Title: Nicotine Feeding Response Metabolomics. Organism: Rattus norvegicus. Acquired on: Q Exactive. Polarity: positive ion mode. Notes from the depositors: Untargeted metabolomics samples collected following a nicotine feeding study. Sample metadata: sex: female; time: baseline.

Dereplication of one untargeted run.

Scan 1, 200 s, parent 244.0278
DOMINANT (above 25% of base peak) | 244.028 [C9H10NO5S+ (precursor)] 164.071 [C9H10NO2+]
INTERMEDIATE (5-25%) | 165.074 163.063 [C9H9NO2+•]
MINOR (below 5%) | 169.086 126.128 123.081 122.060 109.065 [C7H9O+] 105.957 100.112 97.065 81.070
Result: Likely formula C9H9NO5S ([M+H]+, ion C9H10NO5S+). Estimated probability 0.97.
Chance of each structure for C9H9NO5S [M+H]+: O=C1CCc2cc(OS(=O)(=O)O)ccc2N1 (in silico): 16%; something else: 84%

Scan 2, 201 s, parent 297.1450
DOMINANT (above 25% of base peak) | 279.134 [C14H19N2O4+] 237.124 [C12H17N2O3+] 192.102 [C11H14NO2+] 191.118 [C11H15N2O+] 175.123 [C11H15N2+] 148.112 [C10H14N+] 122.060 [C7H8NO+] 82.065 [C5H8N+]
INTERMEDIATE (5-25%) | 251.139 [C13H19N2O3+] 219.113 [C12H15N2O2+] 146.097 [C10H12N+] 134.097 [C9H12N+] 128.071 [C6H10NO2+] 84.081 [C5H10N+]
Result: Likely formula C14H20N2O5 ([M+H]+, ion C14H21N2O5+). Estimated probability 0.77.
Chance of each structure for C14H20N2O5 [M+H]+: CC(=O)NC(CCCCn1c(C=O)ccc1CO)C(=O)O (in silico): 7%; CC(=O)OCc1ccc(C=O)n1CCCCC(N)C(=O)O (in silico): 3%; something else: 90%

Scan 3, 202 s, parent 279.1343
DOMINANT (above 25% of base peak) | 237.124 [C12H17N2O3+] 192.102 [C11H14NO2+] 191.118 [C11H15N2O+] 175.123 [C11H15N2+] 148.112 [C10H14N+] 146.097 [C10H12N+] 134.097 [C9H12N+] 128.071 [C6H10NO2+] 122.060 [C7H8NO+] 82.065 [C5H8N+]
INTERMEDIATE (5-25%) | 219.113 [C12H15N2O2+] 163.123 [C10H15N2+] 94.065 [C6H8N+] 84.081 [C5H10N+]
Result: Ion formula probably C14H19N2O4+. Estimated probability 0.52. Co-elutes with 2, which gives this ion as a fragment: possibly formed in the source.

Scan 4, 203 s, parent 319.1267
DOMINANT (above 25% of base peak) | 319.127 [C14H20N2NaO5+ (precursor)] 301.116 [C14H18N2NaO4+]
INTERMEDIATE (5-25%) | 302.120 257.126 [C13H18N2NaO2+] 232.095 [C11H15NNaO3+] 231.111 [C11H16N2NaO2+]
MINOR (below 5%) | 303.058 277.117 [C12H18N2NaO4+] 232.114 213.100 [C11H14N2NaO+] 139.075 [C8H11O2+] 122.027 97.065 84.081
Result: Likely formula C14H20N2O5 ([M+Na]+, ion C14H20N2NaO5+). Estimated probability 0.94.
Chance of each structure for C14H20N2O5 [M+Na]+: CC(=O)NC(CCCCn1c(C=O)ccc1CO)C(=O)O (in silico): 20%; CC=CC1CC(C(=O)O)N2C(=O)CC(O)C(NC(C)=O)C12: 7%; something else: 73%

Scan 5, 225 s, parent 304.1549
DOMINANT (above 25% of base peak) | 304.155 [C17H22NO4+ (precursor)] 182.118 [C10H16NO2+]
INTERMEDIATE (5-25%) | 261.121 183.122 150.092 [C9H12NO+] 105.034 [C7H5O+] 90.977 82.065 [C5H8N+]
MINOR (below 5%) | 151.076 123.080 119.049 [C8H7O+] 108.081 [C7H10N+] 80.948 74.097
Result: Tentative: Cocaine (C17H21NO4, [M+H]+), COC(=O)C1C(OC(=O)c2ccccc2)CC2CCC1N2C, or a close isomer.

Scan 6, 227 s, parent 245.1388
DOMINANT (above 25% of base peak) | 245.139 [C12H21O5+ (precursor)] 227.128 [C12H19O4+] 189.113 [C9H17O4+] 171.102 [C9H15O3+] 125.097 [C8H13O+] 97.101 [C7H13+]
INTERMEDIATE (5-25%) | 211.133 151.112 [C10H15O+] 147.117 [C11H15+] 107.086 [C8H11+] 101.060 [C5H9O2+] 83.086 [C6H11+] 67.055 [C5H7+] 55.055 [C4H7+]
Result: Composition C12H21O5+; not identified further. Estimated probability 1.00.

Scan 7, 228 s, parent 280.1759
DOMINANT (above 25% of base peak) | 245.139 [C12H21O5+] 227.128 [C12H19O4+] 189.113 [C9H17O4+] 125.097 [C8H13O+] 97.101 [C7H13+]
INTERMEDIATE (5-25%) | 246.142 228.132 221.127 190.116 171.102 [C9H15O3+] 139.051 135.081 [C9H11O+] 107.086 [C8H11+] 83.086 [C6H11+]
Result: Likely formula C12H22O6 ([M+NH4]+, ion C12H26NO6+). Estimated probability 0.98.

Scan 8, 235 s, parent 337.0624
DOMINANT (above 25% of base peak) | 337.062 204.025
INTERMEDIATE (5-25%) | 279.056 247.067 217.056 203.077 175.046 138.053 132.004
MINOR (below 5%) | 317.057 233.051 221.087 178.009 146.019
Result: Not annotated.

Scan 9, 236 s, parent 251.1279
DOMINANT (above 25% of base peak) | 193.087 [C11H13O3+] 191.107 [C12H15O2+] 149.096 [C10H13O+]
INTERMEDIATE (5-25%) | 251.127 [C14H19O4+ (precursor)] 233.118 [C14H17O3+] 205.123 [C13H17O2+] 192.111 163.112 [C11H15O+] 151.076 [C9H11O2+] 147.081 [C10H11O+] 133.065 [C9H9O+] 131.086 [C10H11+] 101.060 [C5H9O2+] 91.892
Result: Likely formula C14H18O4 ([M+H]+, ion C14H19O4+). Estimated probability 0.93.

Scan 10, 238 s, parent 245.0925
DOMINANT (above 25% of base peak) | 170.060 [C11H8NO+]
INTERMEDIATE (5-25%) | 171.064 169.086 151.112 149.096 [C10H13O+] 124.087 123.081 121.102 109.065 [C7H9O+] 101.060 [C5H9O2+]
MINOR (below 5%) | 211.133 193.123 167.107 91.054
Result: Likely formula C13H12N2O3 ([M+H]+, ion C13H13N2O3+). Estimated probability 0.95.
Chance of each structure for C13H12N2O3 [M+H]+: Indolyl-3-acryloylglycine, O=C(O)CNC(=O)C=Cc1c[nH]c2ccccc12: 18%; 2-[3-(1H-indol-2-yl)prop-2-enoylamino]acetic acid, O=C(O)CNC(=O)C=Cc1cc2ccccc2[nH]1: 17%; something else: 65%

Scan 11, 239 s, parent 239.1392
DOMINANT (above 25% of base peak) | 134.097 [C9H12N+]
INTERMEDIATE (5-25%) | 239.139 [C12H19N2O3+ (precursor)] 197.129 [C10H17N2O2+] 135.100 84.081 [C5H10N+]
MINOR (below 5%) | 198.133 181.050 130.087 [C6H12NO2+]
Result: Likely formula C12H18N2O3 ([M+H]+, ion C12H19N2O3+). Likely class: Carboxylic acids and derivatives. Estimated probability 0.98.
Chance of each structure for C12H18N2O3 [M+H]+: CC(=O)NC(CCCCn1cccc1)C(=O)O (in silico): 13%; CC(=O)c1cccn1CCCCC(N)C(=O)O (in silico): 6%; something else: 81%

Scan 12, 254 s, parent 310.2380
DOMINANT (above 25% of base peak) | 310.238 [C18H32NO3+ (precursor)] 292.227 [C18H30NO2+]
INTERMEDIATE (5-25%) | 293.230 237.110 173.989 148.972 123.042 106.987 93.014 90.977 85.029 [C4H5O2+]
Result: Composition C18H32NO3+; not identified further. Estimated probability 0.92.

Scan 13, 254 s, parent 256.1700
DOMINANT (above 25% of base peak) | 167.086 [C13H11+]
INTERMEDIATE (5-25%) | 239.128 193.123 168.089 137.097 [C9H13O+] 135.117 [C10H15+] 112.076 [C6H10NO+] 109.101 [C8H13+]
MINOR (below 5%) | 221.118 133.087 123.080 [C8H11O+] 121.101 [C9H13+] 113.060 99.044
Result: Composition C17H22NO+; not identified further. Estimated probability 0.97.

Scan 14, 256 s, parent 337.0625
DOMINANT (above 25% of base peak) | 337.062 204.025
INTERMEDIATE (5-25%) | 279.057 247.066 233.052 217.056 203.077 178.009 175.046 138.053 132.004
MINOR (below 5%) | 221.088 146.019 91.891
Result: No confident match or formula.

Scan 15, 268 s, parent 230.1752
DOMINANT (above 25% of base peak) | 212.165 [C12H22NO2+]
INTERMEDIATE (5-25%) | 213.168 194.154 [C12H20NO+] 184.170 [C11H22NO+] 167.144 [C11H19O+] 166.159 [C11H20N+] 149.133 [C11H17+] 111.081 [C7H11O+] 97.065 [C6H9O+] 95.086 [C7H11+] 93.070 [C7H9+] 83.086 [C6H11+] 81.070 [C6H9+] 69.070 [C5H9+]
Result: Level 3: related to the [M+H]+ ion of Dodecanedioic acid, O=C(O)CCCCCCCCCCC(=O)O, with +HN -O (-0.9840 Da). Formula C12H23NO3, [M+H]+. The formula is firmer than the structure.

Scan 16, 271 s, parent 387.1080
DOMINANT (above 25% of base peak) | 337.071 [C19H13O6+] 162.068 [C10H10O2+•] 131.049 [C9H7O+]
INTERMEDIATE (5-25%) | 387.108 [C20H19O8+ (precursor)] 338.074 209.045 [C10H9O5+] 207.029 [C10H7O5+] 163.071 161.060 [C10H9O2+] 149.060 [C9H9O2+] 147.044 [C9H7O2+] 145.065 [C10H9O+] 130.042 91.890
Result: Level 3: C20H18O8 | [M+H]+ | Cleomiscosin A or isomer | c1cc2cc(OC)c3c(c2oc1=O)OC(CO)C(c1ccc(O)c(OC)c1)O3

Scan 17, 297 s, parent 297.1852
DOMINANT (above 25% of base peak) | 297.185 [C20H25O2+ (precursor)] 145.102 [C11H13+]
INTERMEDIATE (5-25%) | 282.162 [C19H22O2+•] 251.180 [C19H23+] 236.156 [C18H20+•] 209.133 [C16H17+] 195.118 [C15H15+] 146.105
MINOR (below 5%) | 252.183 169.101 [C13H13+] 157.102 [C12H13+] 131.086 [C10H11+] 95.086 [C7H11+] 93.070 [C7H9+]
Result: Composition C20H25O2+; not identified further. Estimated probability 1.00.

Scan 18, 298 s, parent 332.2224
DOMINANT (above 25% of base peak) | 315.195 [C20H27O3+] 297.185 [C20H25O2+] 269.190 [C19H25O+]
INTERMEDIATE (5-25%) | 316.199 298.189 287.201 [C19H27O2+] 251.180 [C19H23+] 227.180 [C17H23+] 211.149 [C16H19+] 128.954 113.060 [C6H9O2+] 95.086 [C7H11+] 81.070 [C6H9+] 80.948
Result: Composition C20H30NO3+; not identified further. Estimated probability 1.00.

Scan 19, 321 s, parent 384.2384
DOMINANT (above 25% of base peak) | 167.107 [C10H15O2+] 107.086 [C8H11+]
INTERMEDIATE (5-25%) | 379.434 349.201 [C20H29O5+] 321.207 [C19H29O4+] 303.197 [C19H27O3+] 285.185 [C19H25O2+] 168.111 149.097 [C10H13O+] 121.102 [C9H13+] 106.937 91.890 90.977 89.060 [C4H9O2+]
Result: Likely formula C20H30O6 ([M+NH4]+, ion C20H34NO6+). Estimated probability 0.91.

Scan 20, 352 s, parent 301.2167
DOMINANT (above 25% of base peak) | 301.216 [C20H29O2+ (precursor)] 256.215 255.211 [C19H27+] 112.100 109.101 [C8H13+] 90.977
INTERMEDIATE (5-25%) | 283.205 [C20H27O+] 173.133 [C13H17+] 164.921 147.117 [C11H15+] 133.102 [C10H13+] 95.086 [C7H11+] 88.076 81.070 [C6H9+]
Result: Composition C20H29O2+; not identified further. Estimated probability 1.00.

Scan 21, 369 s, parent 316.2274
DOMINANT (above 25% of base peak) | 299.200 275.209 271.206 [C19H27O+] 253.195 [C19H25+] 231.056 215.144 [C15H19O+] 189.128 [C13H17O+] 163.112 [C11H15O+] 95.086 [C7H11+] 91.891 90.977
INTERMEDIATE (5-25%) | 300.203 243.212 197.133 [C15H17+]
Result: Composition C20H30NO2+; not identified further. Estimated probability 0.99.

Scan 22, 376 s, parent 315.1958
DOMINANT (above 25% of base peak) | 315.196 [C20H27O3+ (precursor)] 187.112 [C13H15O+]
INTERMEDIATE (5-25%) | 269.190 [C19H25O+] 227.143 [C16H19O+] 213.128 [C15H17O+] 199.112 [C14H15O+] 188.116
MINOR (below 5%) | 209.133 [C16H17+] 171.081 [C12H11O+] 147.081 [C10H11O+] 145.065 [C10H9O+] 131.086 [C10H11+]
Result: Putatively 1,4a-dimethyl-9-oxo-7-propan-2-yl-3,4,10,10a-tetrahydro-2H-phenanthrene-1-carboxylic acid (C20H26O3, [M+H]+): CC(C)c1ccc2c(c1)C(=O)CC1C(C)(C(=O)O)CCCC21C A positional isomer or stereoisomer could give the same spectrum.

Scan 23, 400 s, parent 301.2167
DOMINANT (above 25% of base peak) | 301.216 [C20H29O2+ (precursor)] 256.214 255.211 [C19H27+]
INTERMEDIATE (5-25%) | 283.207 [C20H27O+] 255.033 199.149 [C15H19+] 173.133 [C13H17+] 147.117 [C11H15+] 133.102 [C10H13+] 112.100 109.101 [C8H13+] 106.086 90.977 80.948
Result: Composition C20H29O2+; not identified further. Estimated probability 0.97.
Chance of each structure for C20H30O3 [M+H-H2O]+: (Ent-7alpha)-7-Hydroxy-8(14),15-pimaradien-19-oic acid, C=CC1(C)C=C2C(O)CC3C(C)(C(=O)O)CCCC3(C)C2CC1: 14%; 12-Hydroxyabietic acid, CC(C)C1=CC2=CCC3C(C)(C(=O)O)CCCC3(C)C2CC1O: 3%; something else: 83%

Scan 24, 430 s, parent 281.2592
DOMINANT (above 25% of base peak) | 281.259 [C17H33N2O+ (precursor)]
INTERMEDIATE (5-25%) | 240.269 239.118 225.102 197.166 [C11H21N2O+] 140.107 [C8H14NO+] 97.101 [C7H13+] 95.086 [C7H11+] 90.977 83.086 [C6H11+] 80.948 69.070 [C5H9+] 57.070 [C4H9+]
MINOR (below 5%) | 60.045 [C2H6NO+]
Result: Composition C17H33N2O+; not identified further. This ion alone may not settle the call. Estimated probability 0.97.

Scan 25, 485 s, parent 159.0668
DOMINANT (above 25% of base peak) | 121.064 120.056 [C6H6N3+] 80.037 [C4H4N2+•]
INTERMEDIATE (5-25%) | 138.067 136.087 134.072 123.079 122.071 93.045 [C5H5N2+] 82.053 81.045 [C4H5N2+] 79.029 [C4H3N2+] 68.050 54.034 [C3H4N+]
Result: Precursor ion composition C8H7N4+; no structure assigned.

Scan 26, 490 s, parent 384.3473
DOMINANT (above 25% of base peak) | 338.342 [C22H44NO+] 321.316 [C22H41O+] 69.070 [C5H9+]
INTERMEDIATE (5-25%) | 339.346 303.305 [C22H39+] 149.133 [C11H17+] 121.101 [C9H13+] 109.102 [C8H13+] 97.101 [C7H13+] 95.086 [C7H11+] 83.086 [C6H11+] 81.070 [C6H9+] 71.086 [C5H11+] 57.070 [C4H9+]
Result: Likely formula C23H45NO3 ([M+H]+, ion C23H46NO3+). Estimated probability 0.97.
Chance of each structure for C23H45NO3 [M+H]+: 23-amino-23-oxotricosanoic acid, NC(=O)CCCCCCCCCCCCCCCCCCCCCC(=O)O: 23%; something else: 77%

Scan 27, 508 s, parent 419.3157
DOMINANT (above 25% of base peak) | 149.024 [C8H5O3+] 85.101 [C6H13+] 71.086 [C5H11+] 57.070 [C4H9+]
INTERMEDIATE (5-25%) | 260.761 151.076 [C9H11O2+] 150.027 86.105
MINOR (below 5%) | 89.115
Result: C26H43O4+ fits the precursor and fragments; [M+H]+ of C26H42O4. Structure not assigned.

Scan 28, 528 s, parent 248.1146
DOMINANT (above 25% of base peak) | 220.120 [C10H14N5O+] 179.093 [C8H11N4O+] 161.082 [C8H9N4+] 137.083 [C6H9N4+]
INTERMEDIATE (5-25%) | 207.088 [C9H11N4O2+] 202.109 [C10H12N5+] 180.097 165.077 [C7H9N4O+] 162.085 120.056 [C6H6N3+] 95.060 [C5H7N2+]
MINOR (below 5%) | 205.120 162.080 124.087
Result: Ion formula probably C11H14N5O2+. Estimated probability 0.61.
